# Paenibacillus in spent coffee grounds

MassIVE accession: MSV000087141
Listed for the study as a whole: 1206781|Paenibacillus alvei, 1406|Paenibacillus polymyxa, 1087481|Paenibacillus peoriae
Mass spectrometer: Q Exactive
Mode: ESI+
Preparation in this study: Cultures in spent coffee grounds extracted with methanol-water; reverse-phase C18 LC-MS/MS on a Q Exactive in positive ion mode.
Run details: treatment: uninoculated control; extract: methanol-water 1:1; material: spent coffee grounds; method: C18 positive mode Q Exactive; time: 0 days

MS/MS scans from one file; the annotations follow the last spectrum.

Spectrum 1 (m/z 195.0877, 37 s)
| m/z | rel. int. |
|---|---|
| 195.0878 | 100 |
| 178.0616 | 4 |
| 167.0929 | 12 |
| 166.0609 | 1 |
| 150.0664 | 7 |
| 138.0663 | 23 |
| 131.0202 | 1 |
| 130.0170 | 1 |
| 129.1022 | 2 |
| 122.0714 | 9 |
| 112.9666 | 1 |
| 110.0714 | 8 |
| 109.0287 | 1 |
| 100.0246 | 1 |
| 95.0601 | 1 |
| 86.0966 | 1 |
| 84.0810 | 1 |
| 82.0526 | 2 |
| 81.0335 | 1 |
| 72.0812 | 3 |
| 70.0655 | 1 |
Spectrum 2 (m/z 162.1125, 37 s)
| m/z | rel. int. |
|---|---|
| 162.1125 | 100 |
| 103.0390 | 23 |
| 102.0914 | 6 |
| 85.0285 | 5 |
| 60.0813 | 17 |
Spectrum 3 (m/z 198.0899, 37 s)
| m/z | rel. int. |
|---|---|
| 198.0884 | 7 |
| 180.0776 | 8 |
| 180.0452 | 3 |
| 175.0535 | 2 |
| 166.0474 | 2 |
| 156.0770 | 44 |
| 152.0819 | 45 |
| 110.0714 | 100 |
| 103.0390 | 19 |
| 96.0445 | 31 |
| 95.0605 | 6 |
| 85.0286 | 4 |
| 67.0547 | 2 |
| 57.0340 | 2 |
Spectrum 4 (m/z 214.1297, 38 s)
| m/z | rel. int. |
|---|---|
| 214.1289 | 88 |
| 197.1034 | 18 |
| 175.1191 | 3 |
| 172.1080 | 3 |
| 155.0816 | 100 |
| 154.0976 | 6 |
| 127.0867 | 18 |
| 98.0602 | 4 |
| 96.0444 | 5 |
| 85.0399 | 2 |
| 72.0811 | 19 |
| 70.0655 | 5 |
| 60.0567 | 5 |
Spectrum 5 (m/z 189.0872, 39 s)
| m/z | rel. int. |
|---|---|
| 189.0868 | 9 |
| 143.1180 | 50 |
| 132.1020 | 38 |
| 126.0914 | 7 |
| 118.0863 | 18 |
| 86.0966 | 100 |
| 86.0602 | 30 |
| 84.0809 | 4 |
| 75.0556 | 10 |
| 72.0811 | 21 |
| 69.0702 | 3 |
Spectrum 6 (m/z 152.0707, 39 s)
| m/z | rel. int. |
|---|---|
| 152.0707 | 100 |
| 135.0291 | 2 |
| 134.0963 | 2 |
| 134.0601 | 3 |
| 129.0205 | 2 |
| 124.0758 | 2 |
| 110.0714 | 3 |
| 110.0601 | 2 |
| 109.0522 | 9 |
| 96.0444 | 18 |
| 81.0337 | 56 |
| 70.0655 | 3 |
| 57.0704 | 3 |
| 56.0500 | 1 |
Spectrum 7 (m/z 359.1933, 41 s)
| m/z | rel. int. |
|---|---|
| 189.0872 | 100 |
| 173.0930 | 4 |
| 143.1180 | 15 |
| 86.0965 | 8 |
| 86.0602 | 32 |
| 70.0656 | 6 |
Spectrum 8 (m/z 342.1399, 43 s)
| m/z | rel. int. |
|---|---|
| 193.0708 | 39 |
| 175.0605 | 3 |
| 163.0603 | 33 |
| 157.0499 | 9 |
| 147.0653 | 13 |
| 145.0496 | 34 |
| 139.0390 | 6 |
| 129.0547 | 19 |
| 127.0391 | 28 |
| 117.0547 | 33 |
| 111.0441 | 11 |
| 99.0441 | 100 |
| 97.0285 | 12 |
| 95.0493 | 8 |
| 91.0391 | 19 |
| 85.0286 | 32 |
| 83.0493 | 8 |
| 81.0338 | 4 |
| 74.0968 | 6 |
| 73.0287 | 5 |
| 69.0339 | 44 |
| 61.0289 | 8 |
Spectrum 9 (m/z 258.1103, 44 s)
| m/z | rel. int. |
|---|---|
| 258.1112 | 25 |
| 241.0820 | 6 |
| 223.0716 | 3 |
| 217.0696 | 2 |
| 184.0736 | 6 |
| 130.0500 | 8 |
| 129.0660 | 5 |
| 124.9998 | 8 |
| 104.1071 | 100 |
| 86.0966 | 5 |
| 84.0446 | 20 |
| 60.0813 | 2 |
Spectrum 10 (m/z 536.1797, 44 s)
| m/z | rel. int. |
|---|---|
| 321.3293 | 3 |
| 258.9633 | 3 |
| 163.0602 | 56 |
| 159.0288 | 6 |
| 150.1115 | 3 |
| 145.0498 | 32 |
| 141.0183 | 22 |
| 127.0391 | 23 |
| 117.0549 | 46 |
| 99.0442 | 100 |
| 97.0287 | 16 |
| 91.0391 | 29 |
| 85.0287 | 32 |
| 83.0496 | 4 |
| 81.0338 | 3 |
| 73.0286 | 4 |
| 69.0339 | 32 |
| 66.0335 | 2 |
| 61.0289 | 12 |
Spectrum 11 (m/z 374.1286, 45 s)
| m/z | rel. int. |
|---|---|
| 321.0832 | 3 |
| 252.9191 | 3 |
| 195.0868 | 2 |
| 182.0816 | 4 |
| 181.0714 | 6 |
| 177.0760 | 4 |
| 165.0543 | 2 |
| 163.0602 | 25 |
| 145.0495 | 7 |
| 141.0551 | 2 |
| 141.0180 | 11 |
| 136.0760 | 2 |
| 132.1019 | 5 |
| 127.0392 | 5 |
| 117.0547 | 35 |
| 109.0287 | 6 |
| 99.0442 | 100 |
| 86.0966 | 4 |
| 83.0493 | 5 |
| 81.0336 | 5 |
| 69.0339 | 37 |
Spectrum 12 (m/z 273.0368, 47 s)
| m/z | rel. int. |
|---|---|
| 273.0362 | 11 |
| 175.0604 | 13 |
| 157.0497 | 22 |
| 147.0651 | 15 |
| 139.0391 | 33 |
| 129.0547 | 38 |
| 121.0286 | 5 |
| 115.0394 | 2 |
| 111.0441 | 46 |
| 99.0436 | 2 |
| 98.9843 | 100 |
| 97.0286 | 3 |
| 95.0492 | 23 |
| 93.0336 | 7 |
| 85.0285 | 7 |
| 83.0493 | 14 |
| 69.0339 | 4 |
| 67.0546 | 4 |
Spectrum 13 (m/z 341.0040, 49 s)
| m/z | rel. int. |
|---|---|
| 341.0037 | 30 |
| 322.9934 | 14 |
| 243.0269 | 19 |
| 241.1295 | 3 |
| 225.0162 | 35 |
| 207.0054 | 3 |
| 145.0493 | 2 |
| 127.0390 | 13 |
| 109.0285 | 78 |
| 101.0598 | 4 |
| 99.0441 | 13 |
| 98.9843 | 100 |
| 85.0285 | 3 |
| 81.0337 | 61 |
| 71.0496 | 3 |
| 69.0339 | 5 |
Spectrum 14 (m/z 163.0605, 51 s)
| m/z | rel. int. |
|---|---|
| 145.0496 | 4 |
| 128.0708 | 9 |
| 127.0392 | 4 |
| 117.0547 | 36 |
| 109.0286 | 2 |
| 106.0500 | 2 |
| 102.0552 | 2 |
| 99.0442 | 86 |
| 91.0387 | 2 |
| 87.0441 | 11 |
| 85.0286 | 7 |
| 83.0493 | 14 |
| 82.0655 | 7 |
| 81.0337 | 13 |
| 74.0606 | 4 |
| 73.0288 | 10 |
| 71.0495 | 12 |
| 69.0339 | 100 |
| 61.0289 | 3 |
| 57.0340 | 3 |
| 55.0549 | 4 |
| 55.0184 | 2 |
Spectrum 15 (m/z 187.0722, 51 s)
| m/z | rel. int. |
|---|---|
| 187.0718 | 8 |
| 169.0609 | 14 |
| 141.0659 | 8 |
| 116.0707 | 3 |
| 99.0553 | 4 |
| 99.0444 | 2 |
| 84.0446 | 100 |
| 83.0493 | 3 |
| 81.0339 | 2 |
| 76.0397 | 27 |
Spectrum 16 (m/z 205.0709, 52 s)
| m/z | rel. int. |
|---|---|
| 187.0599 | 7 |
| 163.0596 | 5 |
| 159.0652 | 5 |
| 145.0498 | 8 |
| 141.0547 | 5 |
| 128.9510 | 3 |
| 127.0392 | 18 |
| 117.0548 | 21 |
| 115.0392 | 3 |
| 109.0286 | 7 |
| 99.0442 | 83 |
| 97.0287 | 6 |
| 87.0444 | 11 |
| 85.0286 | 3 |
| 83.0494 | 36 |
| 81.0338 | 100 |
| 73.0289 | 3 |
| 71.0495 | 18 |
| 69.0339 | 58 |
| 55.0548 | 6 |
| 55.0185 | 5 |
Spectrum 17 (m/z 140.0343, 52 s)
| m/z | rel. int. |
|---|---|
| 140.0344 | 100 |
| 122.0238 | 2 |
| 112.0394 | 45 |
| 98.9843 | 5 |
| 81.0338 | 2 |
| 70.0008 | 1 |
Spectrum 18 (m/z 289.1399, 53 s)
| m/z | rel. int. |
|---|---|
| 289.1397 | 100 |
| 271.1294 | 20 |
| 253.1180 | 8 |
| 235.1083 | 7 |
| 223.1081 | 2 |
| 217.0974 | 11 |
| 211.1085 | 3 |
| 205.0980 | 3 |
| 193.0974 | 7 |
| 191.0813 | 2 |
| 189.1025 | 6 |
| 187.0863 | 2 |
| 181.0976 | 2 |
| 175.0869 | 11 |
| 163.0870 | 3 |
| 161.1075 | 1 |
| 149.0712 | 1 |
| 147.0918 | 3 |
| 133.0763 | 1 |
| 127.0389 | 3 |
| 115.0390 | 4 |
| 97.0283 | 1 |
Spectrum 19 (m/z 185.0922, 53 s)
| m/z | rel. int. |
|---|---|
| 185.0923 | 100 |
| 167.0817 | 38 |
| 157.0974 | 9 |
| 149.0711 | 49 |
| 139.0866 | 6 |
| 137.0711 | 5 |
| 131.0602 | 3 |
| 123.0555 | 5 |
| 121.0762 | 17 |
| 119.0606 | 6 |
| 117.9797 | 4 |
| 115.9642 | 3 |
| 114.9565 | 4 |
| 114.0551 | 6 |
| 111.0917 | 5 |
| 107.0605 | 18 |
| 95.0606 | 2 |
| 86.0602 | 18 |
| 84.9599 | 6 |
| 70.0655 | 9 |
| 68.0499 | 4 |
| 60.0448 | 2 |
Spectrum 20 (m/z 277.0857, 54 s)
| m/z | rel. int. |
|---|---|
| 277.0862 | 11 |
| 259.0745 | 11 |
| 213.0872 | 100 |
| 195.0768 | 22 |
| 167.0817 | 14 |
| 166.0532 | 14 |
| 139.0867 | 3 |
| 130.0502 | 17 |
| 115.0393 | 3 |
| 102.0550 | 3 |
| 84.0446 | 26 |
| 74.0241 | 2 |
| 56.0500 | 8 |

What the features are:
1 (195.0877): Composition C8H11N4O2+; not identified further. (p = 1.00).
Fragment ions: 70.0655 C4H8N+ (C4H3N3O2 lost); 81.0335 C5H5O+ (C3H6N4O lost); 84.0810 C5H10N+ (C3HN3O2 lost); 109.0287 C6H5O2+ (C2H6N4 lost); 110.0714 C5H8N3+ (C3H3NO2 lost); 122.0714 C6H8N3+ (C2H3NO2 lost); 138.0663 C6H8N3O+ (C2H3NO lost); 150.0664 C7H8N3O+ (CH3NO lost); 166.0609 C7H8N3O2+ (CH3N lost); 167.0929 C7H11N4O+ (CO lost); 178.0616 C8H8N3O2+ (NH3 lost); 195.0878 C8H11N4O2+ (precursor)
2 (162.1125): Composition C7H16NO3+; not identified further. (p = 1.00).
Fragment ions: 60.0813 C3H10N+ (C4H6O3 lost); 85.0285 C4H5O2+ (C3H11NO lost); 102.0914 C5H12NO+ (C2H4O2 lost); 103.0390 C4H7O3+ (C3H9N lost); 162.1125 C7H16NO3+ (precursor)
3 (198.0899): C8H12N3O3+; most likely C8H11N3O3 as [M+H]+. No structure assigned. (p = 0.91).
Fragment ions: 85.0286 C4H5O2+ (C4H7N3O lost); 95.0605 C5H7N2+ (C3H5NO3 lost); 96.0445 C5H6NO+ (C3H6N2O2 lost); 103.0390 C4H7O3+ (C4H5N3 lost); 110.0714 C5H8N3+ (C3H4O3 lost); 152.0819 C7H10N3O+ (CH2O2 lost); 156.0770 C6H10N3O2+ (C2H2O lost); 180.0776 C8H10N3O2+ (H2O lost); 198.0884 C8H12N3O3+ (precursor)
4 (214.1297): C8H16N5O2+; most likely C8H15N5O2 as [M+H]+. No structure assigned. Likely class: Carboxylic acids and derivatives.
Fragment ions: 70.0655 C4H8N+ (C4H8N4O2 lost); 72.0811 C4H10N+ (C4H6N4O2 lost); 96.0444 C5H6NO+ (C3H10N4O lost); 127.0867 C6H11N2O+ (C2H5N3O lost); 154.0976 C7H12N3O+ (CH4N2O lost); 155.0816 C7H11N2O2+ (CH5N3 lost); 197.1034 C8H13N4O2+ (NH3 lost); 214.1289 C8H16N5O2+ (precursor)
Candidates for C8H15N5O2 [M+H]+, with the chance of each: 2-[3-[(2S)-3,6-dioxopiperazin-2-yl]propyl]guanidine, NC(N)=NCCCC1NC(=O)CNC1=O: 0.43; CC1(C)C(=O)NC(=O)N1CCN=C(N)N: 0.03; CN1C(=O)CNC(=O)C1CCN=C(N)N (in silico): 0.03; not listed: 0.51
5 (189.0872): C7H13N2O4+; most likely C7H12N2O4 as [M+H]+. No structure assigned. Likely class: Carboxylic acids and derivatives.
Fragment ions: 72.0811 C4H10N+ (C3H3NO4 lost); 75.0556 C2H7N2O+ (C5H6O3 lost); 84.0809 C5H10N+ (C2H3NO4 lost); 86.0602 C4H8NO+ (C3H5NO3 lost); 86.0966 C5H12N+ (C2HNO4 lost); 118.0863 C5H12NO2+ (C2HNO2 lost); 189.0868 C7H13N2O4+ (precursor)
Candidates for C7H12N2O4 [M+H]+, with the chance of each: O=C(O)CNC(=O)C1CC(O)CN1: 0.23; glycyl-hydroxyproline, NCC(=O)N1CC(O)CC1C(=O)O: 0.03; not listed: 0.74
6 (152.0707): Composition C8H10NO2+; not identified further.
Fragment ions: 70.0655 C4H8N+ (C4H2O2 lost); 81.0337 C5H5O+ (C3H5NO lost); 96.0444 C5H6NO+ (C3H4O lost); 109.0522 C6H7NO+•; 134.0601 C8H8NO+ (H2O lost); 152.0707 C8H10NO2+ (precursor)
7 (359.1933): C15H27N4O6+; most likely C15H26N4O6 as [M+H]+. No structure assigned. Likely class: Carboxylic acids and derivatives.
Fragment ions: 70.0656 C4H8N+; 86.0602 C4H8NO+; 86.0965 C5H12N+; 143.1180 C7H15N2O+; 173.0930 C7H13N2O3+ (C8H14N2O3 lost); 189.0872 C7H13N2O4+ (C8H14N2O2 lost)
Candidates for C15H26N4O6 [M+H]+, with the chance of each: CC(C)CC(NC(=O)CN)C(=O)N1CC(O)CC1C(=O)NCC(=O)O (in silico): 0.10; CCC(C)C(NC(=O)CN)C(=O)N1CC(O)CC1C(=O)NCC(=O)O (in silico): 0.04; not listed: 0.86
8 (342.1399): C12H24NO10+; most likely C12H20O10 as [M+NH4]+. No structure assigned. (p = 0.95).
Fragment ions: 61.0289 C2H5O2+; 69.0339 C4H5O+; 73.0287 C3H5O2+; 81.0338 C5H5O+; 83.0493 C5H7O+; 85.0286 C4H5O2+; 91.0391 C3H7O3+; 95.0493 C6H7O+; 97.0285 C5H5O2+; 99.0441 C5H7O2+; 111.0441 C6H7O2+; 117.0547 C5H9O3+; 127.0391 C6H7O3+; 129.0547 C6H9O3+; 139.0390 C7H7O3+; 145.0496 C6H9O4+ (C6H15NO6 lost); 147.0653 C6H11O4+ (C6H13NO6 lost); 157.0499 C7H9O4+ (C5H15NO6 lost); 163.0603 C6H11O5+ (C6H13NO5 lost); 193.0708 C7H13O6+ (C5H11NO4 lost)
9 (258.1103): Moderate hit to Glycero-3-phosphocholine, C[N+](C)(C)CCOP(=O)(O)OCC(O)CO; C8H21NO6P as [M]+. The formula is firmer than the structure. Belongs to Glycerophospholipids.
Fragment ions: 60.0813 C3H10N+ (C5H11O6P lost); 86.0966 C5H12N+ (C3H9O6P lost); 104.1071 C5H14NO+ (C3H7O5P lost); 124.9998 C2H6O4P+ (C6H15NO2 lost); 184.0736 C5H15NO4P+ (C3H6O2 lost); 258.1112 C8H21NO6P+ (precursor)
10 (536.1797): C18H34NO17+; most likely C18H30O17 as [M+NH4]+. No structure assigned.
Fragment ions: 61.0289 C2H5O2+; 69.0339 C4H5O+; 85.0287 C4H5O2+; 91.0391 C3H7O3+; 97.0287 C5H5O2+; 99.0442 C5H7O2+; 117.0549 C5H9O3+; 127.0391 C6H7O3+; 141.0183 C6H5O4+; 145.0498 C6H9O4+; 159.0288 C6H7O5+; 163.0602 C6H11O5+
11 (374.1286): Composition C12H24NO12+; not identified further.
Fragment ions: 69.0339 C4H5O+; 81.0336 C5H5O+; 83.0493 C5H7O+; 99.0442 C5H7O2+; 109.0287 C6H5O2+; 117.0547 C5H9O3+; 127.0392 C6H7O3+; 141.0180 C6H5O4+; 145.0495 C6H9O4+; 163.0602 C6H11O5+; 177.0760 C7H13O5+ (C5H11NO7 lost); 181.0714 C6H13O6+ (C6H11NO6 lost); 182.0816 C9H12NO3+ (C3H12O9 lost)
12 (273.0368): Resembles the [M+H-H2O]+ spectrum of 6-phosphogluconic acid (O=C(O)C(O)C(O)C(O)C(O)COP(=O)(O)O, m/z 259.0213); the precursor differs by +CH2. That gives C7H14O9P+. The formula is firmer than the structure.
Fragment ions: 69.0339 C4H5O+; 83.0493 C5H7O+ (C2H7O8P lost); 85.0285 C4H5O2+ (C3H9O7P lost); 97.0286 C5H5O2+ (C2H9O7P lost); 98.9843 H4O4P+ (C7H10O5 lost); 99.0436 C5H7O2+ (C2H7O7P lost); 111.0441 C6H7O2+ (CH7O7P lost); 115.0394 C5H7O3+ (C2H7O6P lost); 129.0547 C6H9O3+ (CH5O6P lost); 139.0391 C7H7O3+ (H7O6P lost); 175.0604 C7H11O5+ (H3PO4 lost); 273.0362 C7H14O9P+ (precursor)
13 (341.0040): C6H15O12P2+; most likely C6H14O12P2 as [M+H]+. No structure assigned. Likely class: Organooxygen compounds. (p = 0.98).
Fragment ions: 69.0339 C4H5O+; 81.0337 C5H5O+; 98.9843 H4O4P+; 99.0441 C5H7O2+; 101.0598 C5H9O2+; 109.0285 C6H5O2+; 127.0390 C6H7O3+; 243.0269 C6H12O8P+ (H3PO4 lost); 322.9934 C6H13O11P2+ (H2O lost); 341.0037 C6H15O12P2+ (precursor)
Candidates for C6H14O12P2 [M+H]+, with the chance of each: 1,6-di-O-phosphono-fructose, O=C(COP(=O)(O)O)C(O)C(O)C(O)COP(=O)(O)O: 0.16; Fosfructose, O=P(O)(O)OCC1OC(O)(COP(=O)(O)O)C(O)C1O: 0.14; 1D-Myo-inositol 1,3-bisphosphate, O=P(O)(O)OC1C(O)C(O)C(O)C(OP(=O)(O)O)C1O: 0.09; Glucose-1,6-diphosphate, O=P(O)(O)OCC1OC(OP(=O)(O)O)C(O)C(O)C1O: 0.07; O=P(O)(O)OCC1OC(O)C(OP(=O)(O)O)C(O)C1O (in silico): 0.04; not listed: 0.50
14 (163.0605): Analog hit: Mannitol | OCC(O)C(O)C(O)C(O)CO | [M+H-H2O]+ | delta -2.0157 | -H2. Ion formula C6H11O5+. The link is tentative.
Fragment ions: 55.0184 C3H3O+ (C3H8O4 lost); 57.0340 C3H5O+ (C3H6O4 lost); 61.0289 C2H5O2+ (C4H6O3 lost); 69.0339 C4H5O+ (C2H6O4 lost); 71.0495 C4H7O+ (C2H4O4 lost); 73.0288 C3H5O2+ (C3H6O3 lost); 81.0337 C5H5O+ (CH6O4 lost); 83.0493 C5H7O+ (CH4O4 lost); 85.0286 C4H5O2+ (C2H6O3 lost); 87.0441 C4H7O2+ (C2H4O3 lost); 91.0387 C3H7O3+ (C3H4O2 lost); 99.0442 C5H7O2+ (CH2O2 + H2O lost); 109.0286 C6H5O2+ (3 H2O lost); 117.0547 C5H9O3+ (CH2O2 lost); 127.0392 C6H7O3+ (2 H2O lost); 145.0496 C6H9O4+ (H2O lost)
15 (187.0722): Composition C7H11N2O4+; not identified further. Likely class: Carboxylic acids and derivatives. (p = 1.00).
Fragment ions: 76.0397 C2H6NO2+ (C5H5NO2 lost); 84.0446 C4H6NO+ (C3H5NO3 lost); 99.0553 C4H7N2O+ (C3H4O3 lost); 141.0659 C6H9N2O2+ (CH2O2 lost); 169.0609 C7H9N2O3+ (H2O lost); 187.0718 C7H11N2O4+ (precursor)
Candidates, with the chance of each: NC(CCC(=O)O)C(=O)NCC(=O)O as [M+H-H2O]+: 0.28; Pyroglutamylglycine, O=C(O)CNC(=O)C1CCC(O)=N1 as [M+H]+: 0.19; not listed: 0.53
16 (205.0709): C8H13O6+; most likely C8H12O6 as [M+H]+. No structure assigned. (p = 0.86).
Fragment ions: 55.0185 C3H3O+ (C5H10O5 lost); 55.0548 C4H7+ (C4H6O6 lost); 69.0339 C4H5O+ (C4H8O5 lost); 71.0495 C4H7O+ (C4H6O5 lost); 81.0338 C5H5O+ (C3H8O5 lost); 83.0494 C5H7O+ (C3H6O5 lost); 87.0444 C4H7O2+ (C4H6O4 lost); 97.0287 C5H5O2+ (C3H8O4 lost); 99.0442 C5H7O2+ (C3H6O4 lost); 109.0286 C6H5O2+ (C2H8O4 lost); 117.0548 C5H9O3+ (C3H4O3 lost); 127.0392 C6H7O3+ (C2H6O3 lost); 141.0547 C7H9O3+ (CH2O2 + H2O lost); 145.0498 C6H9O4+ (C2H4O2 lost); 159.0652 C7H11O4+ (CH2O2 lost); 163.0596 C6H11O5+ (C2H2O lost); 187.0599 C8H11O5+ (H2O lost)
17 (140.0343): C6H6NO3+; most likely C6H5NO3 as [M+H]+. No structure assigned. (p = 0.93).
Fragment ions: 112.0394 C5H6NO2+ (CO lost); 122.0238 C6H4NO2+ (H2O lost); 140.0344 C6H6NO3+ (precursor)
Candidates for C6H5NO3 [M+H]+, with the chance of each: 5-Hydroxypicolinic acid, O=C(O)c1ccc(O)cn1: 0.07; 3-hydroxypicolinic acid, O=C(O)c1ncccc1O: 0.04; 3-hydroxy-4-oxo-1H-pyridine-2-carbaldehyde, O=Cc1[nH]ccc(=O)c1O: 0.03; not listed: 0.86
18 (289.1399): C12H21N2O6+; most likely C12H20N2O6 as [M+H]+. No structure assigned. Likely class: Diazines.
Fragment ions: 97.0283 C5H5O2+ (C7H16N2O4 lost); 115.0390 C5H7O3+ (C7H14N2O3 lost); 127.0389 C6H7O3+ (C6H14N2O3 lost); 133.0763 C8H9N2+ (C4H12O6 lost); 147.0918 C9H11N2+ (C3H10O6 lost); 149.0712 C8H9N2O+ (C4H12O5 lost); 161.1075 C10H13N2+ (C2H8O6 lost); 163.0870 C9H11N2O+ (C3H10O5 lost); 175.0869 C10H11N2O+ (C2H10O5 lost); 181.0976 C9H13N2O2+ (C3H8O4 lost); 187.0863 C11H11N2O+ (CH10O5 lost); 189.1025 C11H13N2O+ (CH8O5 lost); 191.0813 C10H11N2O2+ (C2H10O4 lost); 193.0974 C10H13N2O2+ (C2H8O4 lost); 205.0980 C11H13N2O2+ (CH8O4 lost); 211.1085 C10H15N2O3+ (C2H6O3 lost); 217.0974 C12H13N2O2+ (H8O4 lost); 223.1081 C11H15N2O3+ (CH6O3 lost); 235.1083 C12H15N2O3+ (3 H2O lost); 253.1180 C12H17N2O4+ (2 H2O lost); 271.1294 C12H19N2O5+ (H2O lost); 289.1397 C12H21N2O6+ (precursor)
Candidates for C12H20N2O6 [M+H]+, with the chance of each: 4-[6-(2,3,4-trihydroxybutyl)pyrazin-2-yl]butane-1,2,3-triol, OCC(O)C(O)Cc1cncc(CC(O)C(O)CO)n1: 0.13; 1-[5-(3,4-dihydroxybutyl)pyrazin-2-yl]butane-1,2,3,4-tetrol, OCC(O)CCc1cnc(C(O)C(O)C(O)CO)cn1: 0.09; 4-[5-(2,3,4-trihydroxybutyl)pyrazin-2-yl]butane-1,2,3-triol, OCC(O)C(O)Cc1cnc(CC(O)C(O)CO)cn1 (in silico): 0.06; 1-[5-(4,4-dihydroxybutyl)pyrazin-2-yl]butane-1,2,3,4-tetrol, OCC(O)C(O)C(O)c1cnc(CCCC(O)O)cn1: 0.03; not listed: 0.69
19 (185.0922): C8H13N2O3+; most likely C8H12N2O3 as [M+H]+. No structure assigned. (p = 0.95).
Fragment ions: 60.0448 C2H6NO+ (C6H7NO2 lost); 68.0499 C4H6N+ (C4H7NO3 lost); 70.0655 C4H8N+ (C4H5NO3 lost); 86.0602 C4H8NO+ (C4H5NO2 lost); 95.0606 C5H7N2+ (C3H6O3 lost); 107.0605 C6H7N2+ (C2H6O3 lost); 111.0917 C6H11N2+ (C2H2O3 lost); 114.0551 C5H8NO2+ (C3H5NO lost); 119.0606 C7H7N2+ (CH6O3 lost); 121.0762 C7H9N2+ (CH2O2 + H2O lost); 123.0555 C6H7N2O+ (C2H6O2 lost); 131.0602 C8H7N2+ (3 H2O lost); 137.0711 C7H9N2O+ (CH4O2 lost); 139.0866 C7H11N2O+ (CH2O2 lost); 149.0711 C8H9N2O+ (2 H2O lost); 157.0974 C7H13N2O2+ (CO lost); 167.0817 C8H11N2O2+ (H2O lost); 185.0923 C8H13N2O3+ (precursor)
Candidates for C8H12N2O3 [M+H]+, with the chance of each: 4-pyrazin-2-ylbutane-1,2,3-triol, OCC(O)C(O)Cc1cnccn1: 0.40; 3-[3-(hydroxymethyl)pyrazin-2-yl]propane-1,2-diol, OCc1nccnc1CC(O)CO: 0.08; 3-[5-(hydroxymethyl)pyrazin-2-yl]propane-1,2-diol, OCc1cnc(CC(O)CO)cn1: 0.04; not listed: 0.48
20 (277.0857): Composition C10H17N2O5S+; not identified further. Likely class: Carboxylic acids and derivatives.
Fragment ions: 56.0500 C3H6N+; 84.0446 C4H6NO+ (C6H11NO4S lost); 130.0502 C5H8NO3+ (C5H9NO2S lost); 166.0532 C5H12NO3S+ (C5H5NO2 lost); 167.0817 C8H11N2O2+ (C2H6O3S lost); 195.0768 C9H11N2O3+ (CH6O2S lost); 213.0872 C9H13N2O4+ (CH4OS lost); 259.0745 C10H15N2O4S+ (H2O lost); 277.0862 C10H17N2O5S+ (precursor)
